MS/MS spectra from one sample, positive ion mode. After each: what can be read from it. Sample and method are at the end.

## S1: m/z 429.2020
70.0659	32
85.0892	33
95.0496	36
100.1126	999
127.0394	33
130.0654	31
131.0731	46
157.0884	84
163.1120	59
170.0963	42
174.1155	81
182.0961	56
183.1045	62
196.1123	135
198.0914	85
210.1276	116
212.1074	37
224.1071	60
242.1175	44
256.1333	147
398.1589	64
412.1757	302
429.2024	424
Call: Ion formula probably C23H29N2O6+. (p = 0.84). Energy setting: 27.5.
Peak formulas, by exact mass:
m/z 429.2024 precursor
m/z 412.1757 C23H26NO6+ loss of NH3
m/z 256.1333 C16H18NO2+ loss of C7H11NO4
m/z 242.1175 C15H16NO2+ loss of C8H13NO4
m/z 224.1071 C15H14NO+
m/z 210.1276 C15H16N+
m/z 198.0914 C13H12NO+
m/z 196.1123 C14H14N+
m/z 182.0961 C13H12N+
m/z 170.0963 C12H12N+
m/z 163.1120 C11H15O+
m/z 100.1126 C6H14N+

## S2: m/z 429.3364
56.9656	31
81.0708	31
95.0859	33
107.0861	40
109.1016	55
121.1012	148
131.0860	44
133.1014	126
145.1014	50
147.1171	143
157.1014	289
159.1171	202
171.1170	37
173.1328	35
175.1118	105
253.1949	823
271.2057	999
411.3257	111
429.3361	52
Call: Ion formula C28H45O3+; adduct and structure open. Likely class: Steroids and steroid derivatives. (p = 0.99). Energy setting: 27.5.
Peak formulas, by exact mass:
m/z 429.3361 precursor
m/z 411.3257 C28H43O2+ loss of H2O
m/z 271.2057 C19H27O+ loss of C9H18O2
m/z 253.1949 C19H25+ loss of C9H20O3
m/z 175.1118 C12H15O+
m/z 159.1171 C12H15+
m/z 157.1014 C12H13+
m/z 147.1171 C11H15+
m/z 145.1014 C11H13+
m/z 133.1014 C10H13+
m/z 131.0860 C10H11+
m/z 121.1012 C9H13+
m/z 109.1016 C8H13+
m/z 107.0861 C8H11+

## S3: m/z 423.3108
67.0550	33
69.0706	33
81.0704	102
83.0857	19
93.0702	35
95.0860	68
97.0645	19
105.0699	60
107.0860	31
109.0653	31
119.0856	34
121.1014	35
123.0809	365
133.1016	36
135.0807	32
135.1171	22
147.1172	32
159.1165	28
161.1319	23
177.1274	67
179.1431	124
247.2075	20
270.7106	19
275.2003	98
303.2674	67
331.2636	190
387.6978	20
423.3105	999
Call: Ion formula C25H43O5+; adduct and structure open. (p = 0.97). Energy setting: 27.5.
Peak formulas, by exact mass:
m/z 423.3105 precursor
m/z 331.2636 C22H35O2+ loss of C3H8O3
m/z 275.2003 C18H27O2+ loss of C7H16O3
m/z 179.1431 C12H19O+
m/z 177.1274 C12H17O+
m/z 161.1319 C12H17+
m/z 159.1165 C12H15+
m/z 147.1172 C11H15+
m/z 135.1171 C10H15+
m/z 135.0807 C9H11O+
m/z 133.1016 C10H13+
m/z 123.0809 C8H11O+
m/z 121.1014 C9H13+
m/z 119.0856 C9H11+
m/z 109.0653 C7H9O+
m/z 107.0860 C8H11+
m/z 105.0699 C8H9+
m/z 97.0645 C6H9O+
m/z 95.0860 C7H11+
m/z 93.0702 C7H9+
m/z 83.0857 C6H11+
m/z 81.0704 C6H9+
m/z 69.0706 C5H9+
m/z 67.0550 C5H7+

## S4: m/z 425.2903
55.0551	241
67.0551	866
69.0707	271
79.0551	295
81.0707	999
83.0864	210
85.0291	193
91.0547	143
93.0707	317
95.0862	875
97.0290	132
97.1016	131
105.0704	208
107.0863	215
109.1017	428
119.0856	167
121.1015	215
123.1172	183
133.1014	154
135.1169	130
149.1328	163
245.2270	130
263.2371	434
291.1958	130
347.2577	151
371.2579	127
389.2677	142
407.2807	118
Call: Ion formula C24H41O6+; adduct and structure open. (p = 1.00). Energy setting: 27.5.
Peak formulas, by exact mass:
m/z 407.2807 C24H39O5+ loss of H2O
m/z 371.2579 C24H35O3+ loss of 3 H2O
m/z 347.2577 C22H35O3+ loss of C2H6O3
m/z 291.1958 C18H27O3+ loss of C6H14O3
m/z 263.2371 C18H31O+ loss of C6H10O5
m/z 245.2270 C18H29+ loss of C6H12O6
m/z 149.1328 C11H17+
m/z 135.1169 C10H15+
m/z 133.1014 C10H13+
m/z 123.1172 C9H15+
m/z 121.1015 C9H13+
m/z 119.0856 C9H11+
m/z 109.1017 C8H13+
m/z 107.0863 C8H11+
m/z 105.0704 C8H9+
m/z 97.1016 C7H13+
m/z 97.0290 C5H5O2+
m/z 95.0862 C7H11+
m/z 93.0707 C7H9+
m/z 91.0547 C7H7+
m/z 85.0291 C4H5O2+
m/z 83.0864 C6H11+
m/z 81.0707 C6H9+
m/z 79.0551 C6H7+
m/z 69.0707 C5H9+
m/z 67.0551 C5H7+
m/z 55.0551 C4H7+

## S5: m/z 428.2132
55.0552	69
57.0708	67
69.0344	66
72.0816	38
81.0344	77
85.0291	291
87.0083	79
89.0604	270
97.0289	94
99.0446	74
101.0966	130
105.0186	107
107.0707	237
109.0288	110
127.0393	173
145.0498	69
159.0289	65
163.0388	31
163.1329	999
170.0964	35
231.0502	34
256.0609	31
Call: Ion C17H34NO11+, likely [M+NH4]+ of C17H30O11; structure open. Likely class: Organooxygen compounds. (p = 0.99). Energy setting: 27.5.
Chance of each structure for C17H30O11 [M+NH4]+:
CCCCOCCOCCOC1OC(COC(=O)CC(=O)O)C(O)C(O)C1O (in silico): 22%
something else: 78%
Peak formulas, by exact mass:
m/z 163.1329 C8H19O3+
m/z 159.0289 C6H7O5+
m/z 145.0498 C6H9O4+
m/z 127.0393 C6H7O3+
m/z 109.0288 C6H5O2+
m/z 107.0707 C4H11O3+
m/z 105.0186 C3H5O4+
m/z 101.0966 C6H13O+
m/z 99.0446 C5H7O2+
m/z 97.0289 C5H5O2+
m/z 89.0604 C4H9O2+
m/z 87.0083 C3H3O3+
m/z 85.0291 C4H5O2+
m/z 81.0344 C5H5O+
m/z 69.0344 C4H5O+
m/z 57.0708 C4H9+
m/z 55.0552 C4H7+

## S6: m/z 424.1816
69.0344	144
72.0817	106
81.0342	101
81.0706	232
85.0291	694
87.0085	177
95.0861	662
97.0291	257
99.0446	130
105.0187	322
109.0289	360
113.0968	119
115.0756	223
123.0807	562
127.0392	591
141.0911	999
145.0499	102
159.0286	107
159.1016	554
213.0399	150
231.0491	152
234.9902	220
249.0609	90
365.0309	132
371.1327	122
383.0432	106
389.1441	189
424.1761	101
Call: Ion formula C17H30NO11+; adduct and structure open. (p = 1.00). Energy setting: 27.5.
Peak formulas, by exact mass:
m/z 389.1441 C17H25O10+ loss of H2O + NH3
m/z 249.0609 C9H13O8+ loss of C8H17NO3
m/z 213.0399 C9H9O6+
m/z 159.1016 C8H15O3+
m/z 159.0286 C6H7O5+
m/z 145.0499 C6H9O4+
m/z 141.0911 C8H13O2+
m/z 127.0392 C6H7O3+
m/z 123.0807 C8H11O+
m/z 115.0756 C6H11O2+
m/z 113.0968 C7H13O+
m/z 109.0289 C6H5O2+
m/z 105.0187 C3H5O4+
m/z 99.0446 C5H7O2+
m/z 97.0291 C5H5O2+
m/z 95.0861 C7H11+
m/z 87.0085 C3H3O3+
m/z 85.0291 C4H5O2+
m/z 81.0706 C6H9+
m/z 81.0342 C5H5O+
m/z 69.0344 C4H5O+

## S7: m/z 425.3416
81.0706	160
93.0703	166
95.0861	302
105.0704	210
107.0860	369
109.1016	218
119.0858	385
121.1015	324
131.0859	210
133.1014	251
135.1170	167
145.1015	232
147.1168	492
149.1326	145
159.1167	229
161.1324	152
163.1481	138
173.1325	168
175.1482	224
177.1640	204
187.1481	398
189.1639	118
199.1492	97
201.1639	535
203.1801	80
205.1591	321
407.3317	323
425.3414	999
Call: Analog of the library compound (CC(=CCCC(C)C1CCC2(C)C3=CCC4C(C)(C)C(=O)CCC4(C)C3CCC12C)C(=O)O); mass difference -30.0106, -CH2O. (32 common, 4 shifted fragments) So [M+H]+ of C29H44O2. Treat the relationship as a lead only. Energy setting: 27.5.
Peak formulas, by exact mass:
m/z 425.3414 precursor
m/z 407.3317 C29H43O+ loss of H2O
m/z 205.1591 C14H21O+
m/z 203.1801 C15H23+
m/z 201.1639 C15H21+
m/z 199.1492 C15H19+
m/z 189.1639 C14H21+
m/z 187.1481 C14H19+
m/z 177.1640 C13H21+
m/z 175.1482 C13H19+
m/z 173.1325 C13H17+
m/z 163.1481 C12H19+
m/z 161.1324 C12H17+
m/z 159.1167 C12H15+
m/z 149.1326 C11H17+
m/z 147.1168 C11H15+
m/z 145.1015 C11H13+
m/z 135.1170 C10H15+
m/z 133.1014 C10H13+
m/z 131.0859 C10H11+
m/z 121.1015 C9H13+
m/z 119.0858 C9H11+
m/z 109.1016 C8H13+
m/z 107.0860 C8H11+
m/z 105.0704 C8H9+
m/z 95.0861 C7H11+
m/z 93.0703 C7H9+
m/z 81.0706 C6H9+

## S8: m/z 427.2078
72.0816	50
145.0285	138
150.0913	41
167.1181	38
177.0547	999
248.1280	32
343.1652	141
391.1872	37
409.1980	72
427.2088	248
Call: Ion C20H31N2O8+, likely [M+H]+ of C20H30N2O8; structure open. (p = 0.97). Energy setting: 27.5.
Chance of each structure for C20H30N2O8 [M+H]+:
COc1cc(C=CC(=O)NCCCCNCC(=O)C(O)C(O)C(O)CO)ccc1O (in silico): 22%
something else: 78%
Peak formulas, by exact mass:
m/z 427.2088 precursor
m/z 409.1980 C20H29N2O7+ loss of H2O
m/z 343.1652 C19H23N2O4+ loss of CH8O4
m/z 177.0547 C10H9O3+
m/z 150.0913 C9H12NO+
m/z 145.0285 C9H5O2+
m/z 72.0816 C4H10N+

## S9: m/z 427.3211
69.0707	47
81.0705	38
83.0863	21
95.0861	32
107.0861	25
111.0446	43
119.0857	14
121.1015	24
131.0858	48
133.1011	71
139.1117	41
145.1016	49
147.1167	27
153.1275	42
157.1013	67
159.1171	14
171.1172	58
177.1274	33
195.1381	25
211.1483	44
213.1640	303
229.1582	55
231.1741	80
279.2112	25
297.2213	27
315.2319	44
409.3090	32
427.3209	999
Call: Ion formula C28H43O3+; adduct and structure open. Likely class: Steroids and steroid derivatives. (p = 0.98). Energy setting: 27.5.
Peak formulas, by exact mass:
m/z 427.3209 precursor
m/z 315.2319 C21H31O2+ loss of C7H12O
m/z 297.2213 C21H29O+ loss of C7H14O2
m/z 279.2112 C21H27+ loss of C7H16O3
m/z 231.1741 C16H23O+ loss of C12H20O2
m/z 229.1582 C16H21O+ loss of C12H22O2
m/z 213.1640 C16H21+
m/z 211.1483 C16H19+
m/z 195.1381 C12H19O2+
m/z 177.1274 C12H17O+
m/z 171.1172 C13H15+
m/z 159.1171 C12H15+
m/z 157.1013 C12H13+
m/z 153.1275 C10H17O+
m/z 147.1167 C11H15+
m/z 145.1016 C11H13+
m/z 139.1117 C9H15O+
m/z 133.1011 C10H13+
m/z 131.0858 C10H11+
m/z 121.1015 C9H13+
m/z 119.0857 C9H11+
m/z 111.0446 C6H7O2+
m/z 107.0861 C8H11+
m/z 95.0861 C7H11+
m/z 83.0863 C6H11+
m/z 81.0705 C6H9+
m/z 69.0707 C5H9+

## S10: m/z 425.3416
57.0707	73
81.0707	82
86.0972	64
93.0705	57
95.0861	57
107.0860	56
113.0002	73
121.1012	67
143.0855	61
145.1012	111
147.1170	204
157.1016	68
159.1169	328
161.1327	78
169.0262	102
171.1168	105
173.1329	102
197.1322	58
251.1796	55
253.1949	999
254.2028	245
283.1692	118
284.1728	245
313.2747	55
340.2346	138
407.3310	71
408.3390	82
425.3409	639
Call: Ion formula C29H45O2+; adduct and structure open. Likely class: Steroids and steroid derivatives. (p = 0.94). Energy setting: 27.5.
Peak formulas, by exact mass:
m/z 425.3409 precursor
m/z 407.3310 C29H43O+ loss of H2O
m/z 283.1692 C19H23O2+ loss of C10H22
m/z 254.2028 C19H26+•
m/z 253.1949 C19H25+ loss of C10H20O2
m/z 251.1796 C19H23+ loss of C10H22O2
m/z 197.1322 C15H17+
m/z 173.1329 C13H17+
m/z 171.1168 C13H15+
m/z 161.1327 C12H17+
m/z 159.1169 C12H15+
m/z 157.1016 C12H13+
m/z 147.1170 C11H15+
m/z 145.1012 C11H13+
m/z 143.0855 C11H11+
m/z 121.1012 C9H13+
m/z 107.0860 C8H11+
m/z 95.0861 C7H11+
m/z 93.0705 C7H9+
m/z 81.0707 C6H9+
m/z 57.0707 C4H9+

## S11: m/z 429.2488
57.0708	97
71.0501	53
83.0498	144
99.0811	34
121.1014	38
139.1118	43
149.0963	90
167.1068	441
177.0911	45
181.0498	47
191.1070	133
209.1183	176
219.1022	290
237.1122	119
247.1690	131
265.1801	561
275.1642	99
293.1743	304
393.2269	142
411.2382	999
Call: Ion formula probably C22H37O8+. (p = 0.85). Energy setting: 27.5.
Peak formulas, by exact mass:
m/z 411.2382 C22H35O7+ loss of H2O
m/z 393.2269 C22H33O6+ loss of 2 H2O
m/z 293.1743 C17H25O4+ loss of C5H12O4
m/z 265.1801 C16H25O3+ loss of C6H12O5
m/z 247.1690 C16H23O2+ loss of C6H14O6
m/z 237.1122 C13H17O4+ loss of C9H20O4
m/z 219.1022 C13H15O3+
m/z 209.1183 C12H17O3+
m/z 191.1070 C12H15O2+
m/z 181.0498 C9H9O4+
m/z 177.0911 C11H13O2+
m/z 167.1068 C10H15O2+
m/z 149.0963 C10H13O+
m/z 139.1118 C9H15O+
m/z 83.0498 C5H7O+
m/z 71.0501 C4H7O+
m/z 57.0708 C4H9+

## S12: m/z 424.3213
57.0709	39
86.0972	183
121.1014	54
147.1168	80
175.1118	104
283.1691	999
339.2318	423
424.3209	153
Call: Ion formula C28H42NO2+; adduct and structure open. (p = 0.99). Energy setting: 27.5.
Peak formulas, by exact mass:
m/z 424.3209 precursor
m/z 339.2318 C23H31O2+ loss of C5H11N
m/z 283.1691 C19H23O2+ loss of C9H19N
m/z 175.1118 C12H15O+
m/z 147.1168 C11H15+
m/z 121.1014 C9H13+
m/z 86.0972 C5H12N+

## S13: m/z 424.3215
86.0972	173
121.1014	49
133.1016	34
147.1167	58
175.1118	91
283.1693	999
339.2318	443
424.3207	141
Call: Ion formula C28H42NO2+; adduct and structure open. (p = 0.99). Energy setting: 27.5.
Peak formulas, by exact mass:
m/z 424.3207 precursor
m/z 339.2318 C23H31O2+ loss of C5H11N
m/z 283.1693 C19H23O2+ loss of C9H19N
m/z 175.1118 C12H15O+
m/z 147.1167 C11H15+
m/z 121.1014 C9H13+
m/z 86.0972 C5H12N+

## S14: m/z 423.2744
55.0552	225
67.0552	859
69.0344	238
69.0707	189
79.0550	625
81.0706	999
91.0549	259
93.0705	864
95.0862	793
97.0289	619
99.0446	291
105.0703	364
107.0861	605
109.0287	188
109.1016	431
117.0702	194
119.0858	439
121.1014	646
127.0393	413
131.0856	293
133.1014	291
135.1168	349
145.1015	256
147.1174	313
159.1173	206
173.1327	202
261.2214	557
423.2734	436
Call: Ion formula C24H39O6+; adduct and structure open. (p = 0.99). Energy setting: 27.5.
Peak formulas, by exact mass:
m/z 423.2734 precursor
m/z 261.2214 C18H29O+ loss of C6H10O5
m/z 173.1327 C13H17+
m/z 159.1173 C12H15+
m/z 147.1174 C11H15+
m/z 145.1015 C11H13+
m/z 135.1168 C10H15+
m/z 133.1014 C10H13+
m/z 131.0856 C10H11+
m/z 127.0393 C6H7O3+
m/z 121.1014 C9H13+
m/z 119.0858 C9H11+
m/z 117.0702 C9H9+
m/z 109.1016 C8H13+
m/z 109.0287 C6H5O2+
m/z 107.0861 C8H11+
m/z 105.0703 C8H9+
m/z 99.0446 C5H7O2+
m/z 97.0289 C5H5O2+
m/z 95.0862 C7H11+
m/z 93.0705 C7H9+
m/z 91.0549 C7H7+
m/z 81.0706 C6H9+
m/z 79.0550 C6H7+
m/z 69.0707 C5H9+
m/z 69.0344 C4H5O+
m/z 67.0552 C5H7+
m/z 55.0552 C4H7+

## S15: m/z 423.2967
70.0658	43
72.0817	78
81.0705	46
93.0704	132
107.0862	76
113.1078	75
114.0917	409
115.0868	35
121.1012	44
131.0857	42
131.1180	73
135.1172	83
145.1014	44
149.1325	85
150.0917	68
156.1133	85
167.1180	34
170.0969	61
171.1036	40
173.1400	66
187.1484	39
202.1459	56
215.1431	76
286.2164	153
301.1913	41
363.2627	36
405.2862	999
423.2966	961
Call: Ion C22H39N4O4+, likely [M+H]+ of C22H38N4O4; structure open. (p = 0.74). Energy setting: 27.5.
Peak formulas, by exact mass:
m/z 423.2966 precursor
m/z 405.2862 C22H37N4O3+ loss of H2O
m/z 286.2164 C19H28NO+ loss of C3H11N3O3
m/z 215.1431 C15H19O+
m/z 173.1400 C7H17N4O+
m/z 170.0969 C12H12N+
m/z 156.1133 C7H14N3O+
m/z 150.0917 C9H12NO+
m/z 149.1325 C11H17+
m/z 145.1014 C11H13+
m/z 135.1172 C10H15+
m/z 131.1180 C6H15N2O+
m/z 131.0857 C10H11+
m/z 121.1012 C9H13+
m/z 114.0917 C6H12NO+
m/z 113.1078 C6H13N2+
m/z 107.0862 C8H11+
m/z 93.0704 C7H9+
m/z 81.0705 C6H9+
m/z 72.0817 C4H10N+
m/z 70.0658 C4H8N+

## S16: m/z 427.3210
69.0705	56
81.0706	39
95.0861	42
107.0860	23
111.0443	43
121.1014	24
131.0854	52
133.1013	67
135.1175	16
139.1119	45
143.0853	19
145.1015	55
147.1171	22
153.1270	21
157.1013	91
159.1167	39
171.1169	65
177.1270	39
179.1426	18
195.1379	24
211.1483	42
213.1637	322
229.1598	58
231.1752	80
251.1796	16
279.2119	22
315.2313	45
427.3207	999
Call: Ion formula C28H43O3+; adduct and structure open. Likely class: Steroids and steroid derivatives. (p = 0.98). Energy setting: 27.5.
Peak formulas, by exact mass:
m/z 427.3207 precursor
m/z 279.2119 C21H27+ loss of C7H16O3
m/z 251.1796 C19H23+ loss of C9H20O3
m/z 231.1752 C16H23O+ loss of C12H20O2
m/z 229.1598 C16H21O+ loss of C12H22O2
m/z 213.1637 C16H21+
m/z 211.1483 C16H19+
m/z 195.1379 C12H19O2+
m/z 179.1426 C12H19O+
m/z 177.1270 C12H17O+
m/z 171.1169 C13H15+
m/z 159.1167 C12H15+
m/z 157.1013 C12H13+
m/z 153.1270 C10H17O+
m/z 147.1171 C11H15+
m/z 145.1015 C11H13+
m/z 143.0853 C11H11+
m/z 139.1119 C9H15O+
m/z 135.1175 C10H15+
m/z 133.1013 C10H13+
m/z 131.0854 C10H11+
m/z 121.1014 C9H13+
m/z 111.0443 C6H7O2+
m/z 107.0860 C8H11+
m/z 95.0861 C7H11+
m/z 81.0706 C6H9+
m/z 69.0705 C5H9+

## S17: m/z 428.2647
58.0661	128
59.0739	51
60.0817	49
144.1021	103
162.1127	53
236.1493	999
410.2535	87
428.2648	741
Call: Ion formula probably C22H38NO7+. (p = 0.58). Energy setting: 27.5.
Peak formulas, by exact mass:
m/z 428.2648 precursor
m/z 410.2535 C22H36NO6+ loss of H2O
m/z 236.1493 C10H22NO5+ loss of C12H16O2
m/z 162.1127 C7H16NO3+
m/z 144.1021 C7H14NO2+
m/z 60.0817 C3H10N+
m/z 58.0661 C3H8N+

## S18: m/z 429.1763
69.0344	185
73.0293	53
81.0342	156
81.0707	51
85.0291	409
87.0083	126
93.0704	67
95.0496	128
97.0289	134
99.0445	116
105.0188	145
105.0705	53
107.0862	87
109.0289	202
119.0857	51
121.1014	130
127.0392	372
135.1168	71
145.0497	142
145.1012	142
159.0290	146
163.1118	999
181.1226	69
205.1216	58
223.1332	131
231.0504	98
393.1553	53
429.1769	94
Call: Ion C20H29O10+, likely [M+H]+ of C20H28O10; structure open. (p = 0.93). Energy setting: 27.5.
Peak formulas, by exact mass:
m/z 429.1769 precursor
m/z 393.1553 C20H25O8+ loss of 2 H2O
m/z 231.0504 C9H11O7+ loss of C11H18O3
m/z 223.1332 C13H19O3+
m/z 181.1226 C11H17O2+
m/z 163.1118 C11H15O+
m/z 159.0290 C6H7O5+
m/z 145.1012 C11H13+
m/z 145.0497 C6H9O4+
m/z 135.1168 C10H15+
m/z 127.0392 C6H7O3+
m/z 121.1014 C9H13+
m/z 119.0857 C9H11+
m/z 109.0289 C6H5O2+
m/z 107.0862 C8H11+
m/z 105.0705 C8H9+
m/z 105.0188 C3H5O4+
m/z 99.0445 C5H7O2+
m/z 97.0289 C5H5O2+
m/z 95.0496 C6H7O+
m/z 93.0704 C7H9+
m/z 87.0083 C3H3O3+
m/z 85.0291 C4H5O2+
m/z 81.0707 C6H9+
m/z 81.0342 C5H5O+
m/z 73.0293 C3H5O2+
m/z 69.0344 C4H5O+

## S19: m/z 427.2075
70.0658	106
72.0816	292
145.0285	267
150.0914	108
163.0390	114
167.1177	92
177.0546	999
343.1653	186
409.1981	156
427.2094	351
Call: Ion C20H31N2O8+, likely [M+H]+ of C20H30N2O8; structure open. (p = 0.93). Energy setting: 27.5.
Chance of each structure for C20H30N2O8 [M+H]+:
COc1cc(C=CC(=O)NCCCCNCC(=O)C(O)C(O)C(O)CO)ccc1O (in silico): 22%
something else: 78%
Peak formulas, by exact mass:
m/z 427.2094 precursor
m/z 409.1981 C20H29N2O7+ loss of H2O
m/z 343.1653 C19H23N2O4+ loss of CH8O4
m/z 177.0546 C10H9O3+
m/z 167.1177 C9H15N2O+
m/z 163.0390 C9H7O3+
m/z 150.0914 C9H12NO+
m/z 145.0285 C9H5O2+
m/z 72.0816 C4H10N+
m/z 70.0658 C4H8N+

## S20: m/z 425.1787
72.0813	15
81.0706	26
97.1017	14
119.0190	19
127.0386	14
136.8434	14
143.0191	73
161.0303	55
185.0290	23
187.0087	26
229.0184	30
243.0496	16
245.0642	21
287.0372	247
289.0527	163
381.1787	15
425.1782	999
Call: Ion C19H30NaO9+, likely [M+Na]+ of C19H30O9; structure open. (p = 0.91). Energy setting: 27.5.
Chance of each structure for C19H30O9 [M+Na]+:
C=CC(C)(CCC=C(C)C)OC1OC(COC(=O)CC(=O)O)C(O)C(O)C1O: 49%
CC(C)=CCCC(C)=CCOC1OC(COC(=O)CC(=O)O)C(O)C(O)C1O: 18%
something else: 33%
Peak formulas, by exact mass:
m/z 425.1782 precursor
m/z 289.0527 C9H14NaO9+ loss of C10H16
m/z 287.0372 C9H12NaO9+ loss of C10H18
m/z 245.0642 C8H14NaO7+ loss of C11H16O2
m/z 243.0496 C10H11O7+ loss of C9H19NaO2
m/z 187.0087 C3H7O9+
m/z 185.0290 C4H9O8+
m/z 143.0191 C2H7O7+
m/z 127.0386 C6H7O3+
m/z 97.1017 C7H13+
m/z 81.0706 C6H9+

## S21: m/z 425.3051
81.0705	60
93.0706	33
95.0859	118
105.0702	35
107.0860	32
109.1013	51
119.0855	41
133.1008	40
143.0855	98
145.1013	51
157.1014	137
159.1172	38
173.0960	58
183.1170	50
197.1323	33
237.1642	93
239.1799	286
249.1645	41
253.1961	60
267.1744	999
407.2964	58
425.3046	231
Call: Ion formula C28H41O3+; adduct and structure open. Likely class: Steroids and steroid derivatives. (p = 0.97). Energy setting: 27.5.
Peak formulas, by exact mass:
m/z 425.3046 precursor
m/z 407.2964 C28H39O2+ loss of H2O
m/z 267.1744 C19H23O+ loss of C9H18O2
m/z 253.1961 C19H25+ loss of C9H16O3
m/z 249.1645 C19H21+ loss of C9H20O3
m/z 239.1799 C18H23+ loss of C10H18O3
m/z 237.1642 C18H21+ loss of C10H20O3
m/z 183.1170 C14H15+
m/z 173.0960 C12H13O+
m/z 157.1014 C12H13+
m/z 145.1013 C11H13+
m/z 143.0855 C11H11+
m/z 133.1008 C10H13+
m/z 119.0855 C9H11+
m/z 109.1013 C8H13+
m/z 95.0859 C7H11+
m/z 81.0705 C6H9+

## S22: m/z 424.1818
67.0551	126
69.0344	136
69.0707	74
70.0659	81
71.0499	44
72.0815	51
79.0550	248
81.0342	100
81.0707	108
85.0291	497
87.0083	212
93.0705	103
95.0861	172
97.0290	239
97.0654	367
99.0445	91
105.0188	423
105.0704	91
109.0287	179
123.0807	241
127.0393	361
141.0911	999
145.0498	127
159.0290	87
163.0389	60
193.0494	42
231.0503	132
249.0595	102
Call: Ion C17H30NO11+, likely [M+NH4]+ of C17H26O11; structure open. (p = 0.99). Energy setting: 27.5.
Peak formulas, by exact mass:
m/z 231.0503 C9H11O7+ loss of C8H19NO4
m/z 193.0494 C10H9O4+
m/z 163.0389 C9H7O3+
m/z 159.0290 C6H7O5+
m/z 145.0498 C6H9O4+
m/z 141.0911 C8H13O2+
m/z 127.0393 C6H7O3+
m/z 123.0807 C8H11O+
m/z 109.0287 C6H5O2+
m/z 105.0704 C8H9+
m/z 105.0188 C3H5O4+
m/z 99.0445 C5H7O2+
m/z 97.0654 C6H9O+
m/z 97.0290 C5H5O2+
m/z 95.0861 C7H11+
m/z 93.0705 C7H9+
m/z 87.0083 C3H3O3+
m/z 85.0291 C4H5O2+
m/z 81.0707 C6H9+
m/z 81.0342 C5H5O+
m/z 79.0550 C6H7+
m/z 71.0499 C4H7O+
m/z 69.0707 C5H9+
m/z 69.0344 C4H5O+
m/z 67.0551 C5H7+

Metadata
Study organism: Selaginella moellendorffii
Instrument: Q Exactive
Title: Reference metabolome of Selaginella moellendorffii, several tissues, redundant spectra removed
